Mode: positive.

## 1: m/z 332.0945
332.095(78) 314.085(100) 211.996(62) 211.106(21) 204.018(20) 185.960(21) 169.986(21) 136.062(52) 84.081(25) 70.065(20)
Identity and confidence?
Ion C11H19NNaO9+, likely [M+Na]+ of C11H19NO9; structure open. Class: Organooxygen compounds. It comes off at 18 s.
Fragment ions: m/z 332.095 C11H19NNaO9+ (precursor) | m/z 314.085 C11H17NNaO8+ loss of H2O | m/z 84.081 C5H10N+ | m/z 70.065 C4H8N+
Chance of each structure for C11H19NO9 [M+Na]+: N-acetylneuraminate, CC(=O)NC1C(O)CC(O)(C(=O)O)OC1C(O)C(O)CO 0.16 | Aceneuramic acid, CC(=O)NC(C(O)CC(=O)C(=O)O)C(O)C(O)C(O)CO 0.15 | CC(=O)NC1CC(O)(C(=O)O)OC(C(O)C(O)CO)C1O 0.06 | CC(=O)NC1C(O)CC(O)(C(=O)O)OC(C(O)CO)C1O 0.06 | none of these 0.57

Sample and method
Organism or sample type: Rattus norvegicus
MS platform: Q Exactive
Study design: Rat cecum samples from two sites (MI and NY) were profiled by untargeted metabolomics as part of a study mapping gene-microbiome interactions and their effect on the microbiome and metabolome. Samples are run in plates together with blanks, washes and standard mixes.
Run details: method: C18 reverse phase, positive mode, Q Exactive; extract: 50% MeOH; setting: site MI; material: cecum
Dataset: CMI - SEED - Cecum Metabolomics
Tags: rat, cecum, SEED, CMI
Accession: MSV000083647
